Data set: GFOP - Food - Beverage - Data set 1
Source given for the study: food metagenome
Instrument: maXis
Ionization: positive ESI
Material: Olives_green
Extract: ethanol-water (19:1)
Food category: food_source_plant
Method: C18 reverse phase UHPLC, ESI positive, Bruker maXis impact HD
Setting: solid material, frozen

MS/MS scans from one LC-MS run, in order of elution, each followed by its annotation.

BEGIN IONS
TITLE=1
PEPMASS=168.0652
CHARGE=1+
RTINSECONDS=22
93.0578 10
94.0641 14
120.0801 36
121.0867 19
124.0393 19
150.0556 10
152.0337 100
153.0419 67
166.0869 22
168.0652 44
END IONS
Ion C8H10NO3+, likely [M+H]+ of C8H9NO3; structure open. (p = 0.88).
Assigned peaks: 168.0652 C8H10NO3+ precursor | 153.0419 C7H7NO3+• | 152.0337 C7H6NO3+ | 150.0556 C8H8NO2+ | 124.0393 C6H6NO2+ | 94.0641 C6H8N+

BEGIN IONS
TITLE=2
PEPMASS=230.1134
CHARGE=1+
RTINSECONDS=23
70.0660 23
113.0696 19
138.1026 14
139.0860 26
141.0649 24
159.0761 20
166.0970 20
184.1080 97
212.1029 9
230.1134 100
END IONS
Ion C9H16N3O4+, likely [M+H]+ of C9H15N3O4; structure open. Likely class: Carboxylic acids and derivatives. (p = 0.93).
Assigned peaks: 230.1134 C9H16N3O4+ precursor | 212.1029 C9H14N3O3+ | 184.1080 C8H14N3O2+ | 166.0970 C8H12N3O+ | 159.0761 C6H11N2O3+ | 141.0649 C6H9N2O2+ | 139.0860 C7H11N2O+ | 138.1026 C7H12N3+ | 113.0696 C5H9N2O+ | 70.0660 C4H8N+

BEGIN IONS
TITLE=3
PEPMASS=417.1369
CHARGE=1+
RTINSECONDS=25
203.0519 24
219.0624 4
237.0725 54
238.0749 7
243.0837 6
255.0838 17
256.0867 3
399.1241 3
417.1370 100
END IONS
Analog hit: Harpagide | CC1(O)CC(O)C2(O)C=COC(OC3OC(CO)C(O)C(O)C3O)C12 | [M+Na]+ | delta +30.0106 | +CH2O. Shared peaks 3, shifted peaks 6. That gives C16H26O11 ([M+Na]+). The formula is firmer than the structure.
Assigned peaks: 417.1370 C16H26NaO11+ precursor | 399.1241 C16H24NaO10+ | 255.0838 C10H16NaO6+ | 237.0725 C10H14NaO5+ | 219.0624 C10H12NaO4+ | 203.0519 C6H12NaO6+

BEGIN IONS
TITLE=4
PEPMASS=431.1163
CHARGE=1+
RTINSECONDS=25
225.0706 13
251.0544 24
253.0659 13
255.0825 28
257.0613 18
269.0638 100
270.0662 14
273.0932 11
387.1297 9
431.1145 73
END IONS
Ion C16H24NaO12+, likely [M+Na]+ of C16H24O12; structure open. (p = 0.92).
Assigned peaks: 431.1145 C16H24NaO12+ precursor | 273.0932 C10H18NaO7+ | 257.0613 C9H14NaO7+ | 255.0825 C10H16NaO6+

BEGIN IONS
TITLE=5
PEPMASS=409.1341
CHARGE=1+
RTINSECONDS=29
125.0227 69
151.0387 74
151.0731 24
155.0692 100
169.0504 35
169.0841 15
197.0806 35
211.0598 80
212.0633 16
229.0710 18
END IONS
Ion C16H25O12+, likely [M+H]+ of C16H24O12; structure open. (p = 0.92).
Assigned peaks: 229.0710 C10H13O6+ | 211.0598 C10H11O5+ | 197.0806 C10H13O4+ | 155.0692 C8H11O3+ | 151.0387 C8H7O3+ | 125.0227 C6H5O3+

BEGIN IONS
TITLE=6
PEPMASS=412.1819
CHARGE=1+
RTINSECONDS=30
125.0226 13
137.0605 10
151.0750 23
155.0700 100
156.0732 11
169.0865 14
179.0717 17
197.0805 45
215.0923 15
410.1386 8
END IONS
Ion C16H30NO11+, likely [M+NH4]+ of C16H26O11; structure open. (p = 0.97).
Assigned peaks: 215.0923 C13H13NO2+• | 197.0805 C10H13O4+ | 179.0717 C13H9N+• | 169.0865 C9H13O3+ | 155.0700 C8H11O3+ | 151.0750 C9H11O2+ | 125.0226 C6H5O3+

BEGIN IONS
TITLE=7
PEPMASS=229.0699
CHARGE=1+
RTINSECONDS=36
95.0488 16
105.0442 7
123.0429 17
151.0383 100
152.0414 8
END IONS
Ion C10H13O6+, likely [M+H]+ of C10H12O6; structure open. (p = 0.98).
Assigned peaks: 151.0383 C8H7O3+ | 123.0429 C7H7O2+ | 95.0488 C6H7O+

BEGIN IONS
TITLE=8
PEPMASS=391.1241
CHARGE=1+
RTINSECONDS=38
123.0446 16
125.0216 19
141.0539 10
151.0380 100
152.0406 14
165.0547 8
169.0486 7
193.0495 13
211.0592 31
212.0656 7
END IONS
Ion C16H23O11+, likely [M+H]+ of C16H22O11; structure open. Likely class: Organooxygen compounds. (p = 0.96).
Assigned peaks: 211.0592 C10H11O5+ | 193.0495 C10H9O4+ | 169.0486 C8H9O4+ | 165.0547 C9H9O3+ | 151.0380 C8H7O3+ | 141.0539 C7H9O3+ | 123.0446 C7H7O2+

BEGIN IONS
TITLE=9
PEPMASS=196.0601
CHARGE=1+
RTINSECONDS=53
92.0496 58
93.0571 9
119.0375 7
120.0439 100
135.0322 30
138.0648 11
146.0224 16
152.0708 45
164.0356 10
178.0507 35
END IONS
Ion C9H10NO4+, likely [M+H]+ of C9H9NO4; structure open. (p = 0.95).
Assigned peaks: 152.0708 C8H10NO2+ | 135.0322 C7H5NO2+• | 120.0439 C7H6NO+ | 92.0496 C6H6N+

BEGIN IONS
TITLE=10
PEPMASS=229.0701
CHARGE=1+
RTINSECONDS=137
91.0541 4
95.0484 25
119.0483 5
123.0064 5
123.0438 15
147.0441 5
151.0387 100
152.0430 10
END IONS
Ion C10H13O6+, likely [M+H]+ of C10H12O6; structure open. (p = 0.98).
Assigned peaks: 151.0387 C8H7O3+ | 147.0441 C9H7O2+ | 123.0438 C7H7O2+ | 119.0483 C8H7O+ | 95.0484 C6H7O+ | 91.0541 C7H7+

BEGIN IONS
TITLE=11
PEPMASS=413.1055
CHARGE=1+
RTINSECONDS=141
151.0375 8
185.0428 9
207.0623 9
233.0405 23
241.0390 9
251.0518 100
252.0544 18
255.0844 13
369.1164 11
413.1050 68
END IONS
Level 3: C16H22O11 | [M+Na]+ | Secologanoside 7-methyl ester or isomer | C=CC1C(OC2OC(CO)C(O)C(O)C2O)OC=C(C(=O)O)C1CC(=O)O. Compound class: Lipids and lipid-like molecules / Prenol lipids.
Assigned peaks: 413.1050 C16H22NaO11+ precursor | 369.1164 C15H22NaO9+ | 251.0518 C10H12NaO6+ | 233.0405 C10H10NaO5+ | 207.0623 C9H12NaO4+ | 185.0428 C6H10NaO5+

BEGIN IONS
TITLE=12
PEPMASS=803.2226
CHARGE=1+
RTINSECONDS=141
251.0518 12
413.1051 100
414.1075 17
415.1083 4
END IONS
Ion C32H44NaO22+, likely [2M+Na]+ of C16H22O11; structure open. Likely class: Prenol lipids. This ion alone may not settle the call. (p = 0.91).
Assigned peaks: 251.0518 C10H12NaO6+

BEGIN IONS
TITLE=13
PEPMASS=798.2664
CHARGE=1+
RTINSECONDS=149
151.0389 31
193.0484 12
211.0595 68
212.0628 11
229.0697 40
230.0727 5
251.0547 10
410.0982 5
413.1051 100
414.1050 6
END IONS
Ion C32H48NO22+, likely [2M+NH4]+ of C16H22O11; structure open. Likely class: Prenol lipids. This ion alone may not settle the call. (p = 0.91).
Assigned peaks: 413.1051 C18H21O11+ | 251.0547 C12H11O6+ | 229.0697 C10H13O6+ | 211.0595 C10H11O5+ | 193.0484 C10H9O4+ | 151.0389 C8H7O3+

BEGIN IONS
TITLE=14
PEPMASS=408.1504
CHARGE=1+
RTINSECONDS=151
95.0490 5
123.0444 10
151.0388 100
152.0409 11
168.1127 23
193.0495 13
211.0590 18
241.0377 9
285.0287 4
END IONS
Tentative: Secologanoside 7-methyl ester (C16H22O11, [M+NH4]+), C=CC1C(OC2OC(CO)C(O)C(O)C2O)OC=C(C(=O)O)C1CC(=O)O, or a close isomer. Class: Lipids and lipid-like molecules > Prenol lipids.
Assigned peaks: 211.0590 C10H11O5+ | 193.0495 C10H9O4+ | 151.0388 C8H7O3+ | 123.0444 C7H7O2+ | 95.0490 C6H7O+

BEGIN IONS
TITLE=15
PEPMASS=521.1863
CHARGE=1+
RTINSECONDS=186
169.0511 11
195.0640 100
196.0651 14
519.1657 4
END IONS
Ion C25H23F2N8O3+; neutral C25H22F2N8O3, RDBE 18; structure open.

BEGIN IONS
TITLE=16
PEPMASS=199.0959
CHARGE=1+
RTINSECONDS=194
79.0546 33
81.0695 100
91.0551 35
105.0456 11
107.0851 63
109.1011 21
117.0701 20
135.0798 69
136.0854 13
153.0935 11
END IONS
Ion C10H15O4+, likely [M+H]+ of C10H14O4; structure open. (p = 0.95).
Assigned peaks: 135.0798 C9H11O+ | 117.0701 C9H9+ | 109.1011 C8H13+ | 107.0851 C8H11+ | 81.0695 C6H9+ | 79.0546 C6H7+

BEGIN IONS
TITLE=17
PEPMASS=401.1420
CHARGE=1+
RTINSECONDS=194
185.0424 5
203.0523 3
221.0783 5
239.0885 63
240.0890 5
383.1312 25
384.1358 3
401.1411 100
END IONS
Ion C16H26NaO10+, likely [M+Na]+ of C16H26O10; structure open. (p = 0.96).
Assigned peaks: 401.1411 C16H26NaO10+ precursor | 383.1312 C16H24NaO9+ | 239.0885 C10H16NaO5+ | 221.0783 C10H14NaO4+ | 203.0523 C6H12NaO6+ | 185.0424 C6H10NaO5+

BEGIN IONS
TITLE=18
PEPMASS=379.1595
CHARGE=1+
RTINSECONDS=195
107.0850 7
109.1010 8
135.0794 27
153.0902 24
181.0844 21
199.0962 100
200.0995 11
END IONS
Ion C16H27O10+, likely [M+H]+ of C16H26O10; structure open. (p = 0.93).
Assigned peaks: 199.0962 C10H15O4+ | 181.0844 C10H13O3+ | 153.0902 C9H13O2+ | 135.0794 C9H11O+ | 109.1010 C8H13+ | 107.0850 C8H11+

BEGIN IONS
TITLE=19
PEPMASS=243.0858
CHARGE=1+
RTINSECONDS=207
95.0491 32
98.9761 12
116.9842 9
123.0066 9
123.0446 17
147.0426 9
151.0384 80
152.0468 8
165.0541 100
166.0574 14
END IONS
Ion C11H15O6+, likely [M+H]+ of C11H14O6; structure open. Likely class: Prenol lipids. (p = 0.97).
Assigned peaks: 165.0541 C9H9O3+ | 151.0384 C8H7O3+ | 123.0446 C7H7O2+ | 95.0491 C6H7O+

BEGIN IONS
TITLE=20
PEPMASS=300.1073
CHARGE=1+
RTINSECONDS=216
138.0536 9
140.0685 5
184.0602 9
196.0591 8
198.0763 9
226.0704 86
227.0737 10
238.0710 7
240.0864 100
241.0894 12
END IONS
Ion C13H18NO7+; neutral C13H17NO7, RDBE 6; structure open.
Assigned peaks: 240.0864 C11H14NO5+ | 238.0710 C11H12NO5+ | 226.0704 C10H12NO5+ | 198.0763 C9H12NO4+ | 196.0591 C9H10NO4+ | 184.0602 C8H10NO4+ | 138.0536 C7H8NO2+

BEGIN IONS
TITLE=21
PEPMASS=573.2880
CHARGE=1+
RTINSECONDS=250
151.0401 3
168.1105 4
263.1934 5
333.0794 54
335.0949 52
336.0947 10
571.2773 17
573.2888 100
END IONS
Ion C26H46NaO12+, likely [M+Na]+ of C26H46O12; structure open. (p = 0.94)

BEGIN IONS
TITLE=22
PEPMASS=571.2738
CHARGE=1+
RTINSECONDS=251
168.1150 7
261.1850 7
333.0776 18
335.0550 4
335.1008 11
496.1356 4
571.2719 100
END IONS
Ion C26H44NaO12+, likely [M+Na]+ of C26H44O12; structure open. (p = 0.94).
Assigned peaks: 571.2719 C26H44NaO12+ precursor | 333.0776 C11H18NaO10+ | 261.1850 C17H25O2+

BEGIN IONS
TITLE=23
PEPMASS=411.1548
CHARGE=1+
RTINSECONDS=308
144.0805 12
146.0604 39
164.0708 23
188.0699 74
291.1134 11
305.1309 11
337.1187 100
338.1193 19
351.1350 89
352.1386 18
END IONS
The ion is C22H23N2O6+. (p = 0.99).
Assigned peaks: 351.1350 C20H19N2O4+ | 337.1187 C19H17N2O4+ | 291.1134 C18H15N2O2+ | 188.0699 C11H10NO2+ | 164.0708 C9H10NO2+ | 146.0604 C9H8NO+ | 144.0805 C10H10N+

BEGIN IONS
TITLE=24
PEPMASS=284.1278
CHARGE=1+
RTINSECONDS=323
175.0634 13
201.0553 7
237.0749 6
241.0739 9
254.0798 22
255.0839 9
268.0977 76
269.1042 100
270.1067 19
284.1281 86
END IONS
Best ion formula, uncertain: C17H18NO3+. (p = 0.63).
Assigned peaks: 284.1281 C17H18NO3+ precursor | 269.1042 C16H15NO3+• | 268.0977 C16H14NO3+ | 254.0798 C15H12NO3+ | 201.0553 C12H9O3+ | 175.0634 C10H9NO2+•

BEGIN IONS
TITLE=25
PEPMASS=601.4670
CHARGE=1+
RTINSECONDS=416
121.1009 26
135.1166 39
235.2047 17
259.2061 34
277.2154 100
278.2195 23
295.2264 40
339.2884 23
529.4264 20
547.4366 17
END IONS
Ion C34H65O8+, likely [M+H]+ of C34H64O8; structure open. (p = 0.91).
Assigned peaks: 547.4366 C34H59O5+ | 529.4264 C34H57O4+ | 339.2884 C21H39O3+ | 295.2264 C18H31O3+ | 277.2154 C18H29O2+ | 259.2061 C18H27O+ | 235.2047 C16H27O+ | 135.1166 C10H15+ | 121.1009 C9H13+

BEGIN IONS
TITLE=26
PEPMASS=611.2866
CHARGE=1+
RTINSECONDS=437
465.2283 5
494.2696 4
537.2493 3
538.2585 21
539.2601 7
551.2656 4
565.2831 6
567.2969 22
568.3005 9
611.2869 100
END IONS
Ion C35H39N4O6+, likely [M+H]+ of C35H38N4O6; structure open. Likely class: Tetrapyrroles and derivatives. (p = 0.96).
Assigned peaks: 611.2869 C35H39N4O6+ precursor | 567.2969 C34H39N4O4+ | 565.2831 C34H37N4O4+ | 551.2656 C33H35N4O4+ | 538.2585 C34H36NO5+ | 537.2493 C32H33N4O4+ | 494.2696 C33H36NO3+ | 465.2283 C29H29N4O2+

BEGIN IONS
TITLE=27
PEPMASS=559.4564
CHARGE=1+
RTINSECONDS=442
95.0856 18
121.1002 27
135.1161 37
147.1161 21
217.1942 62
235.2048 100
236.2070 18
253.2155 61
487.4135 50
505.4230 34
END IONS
Ion C32H63O7+, likely [M+H]+ of C32H62O7; structure open. (p = 0.95).
Possible structures for C32H62O7 [M+H]+ (probability): O=C(O)CCCCCCCCC(O)CCCCCCOC(=O)CCCCCCCCC(O)CCCCCCO 0.17 | O=C(O)CCCCCCCCC(CCCCCCO)OC(=O)CCCCCCCCC(O)CCCCCCO 0.06 | other 0.77
Assigned peaks: 505.4230 C32H57O4+ | 487.4135 C32H55O3+ | 253.2155 C16H29O2+ | 235.2048 C16H27O+ | 217.1942 C16H25+ | 147.1161 C11H15+ | 135.1161 C10H15+ | 121.1002 C9H13+ | 95.0856 C7H11+

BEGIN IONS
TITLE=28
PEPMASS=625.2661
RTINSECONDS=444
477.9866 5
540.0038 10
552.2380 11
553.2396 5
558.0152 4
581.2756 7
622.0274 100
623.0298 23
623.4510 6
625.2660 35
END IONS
Not annotated.

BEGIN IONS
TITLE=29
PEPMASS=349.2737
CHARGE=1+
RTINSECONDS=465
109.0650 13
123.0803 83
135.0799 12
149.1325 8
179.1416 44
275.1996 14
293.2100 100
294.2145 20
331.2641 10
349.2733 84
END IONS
The ion is C22H37O3+. (p = 0.99).
Assigned peaks: 349.2733 C22H37O3+ precursor | 331.2641 C22H35O2+ | 293.2100 C18H29O3+ | 275.1996 C18H27O2+ | 179.1416 C12H19O+ | 149.1325 C11H17+ | 135.0799 C9H11O+ | 123.0803 C8H11O+ | 109.0650 C7H9O+

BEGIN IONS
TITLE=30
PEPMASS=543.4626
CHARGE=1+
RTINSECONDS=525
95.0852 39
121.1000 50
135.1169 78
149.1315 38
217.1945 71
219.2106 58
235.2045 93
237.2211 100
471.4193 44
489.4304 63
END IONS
Ion C32H63O6+, likely [M+H]+ of C32H62O6; structure open. (p = 0.93).
Assigned peaks: 489.4304 C32H57O3+ | 471.4193 C32H55O2+ | 237.2211 C16H29O+ | 235.2045 C16H27O+ | 219.2106 C16H27+ | 217.1945 C16H25+ | 149.1315 C11H17+ | 135.1169 C10H15+ | 121.1000 C9H13+ | 95.0852 C7H11+
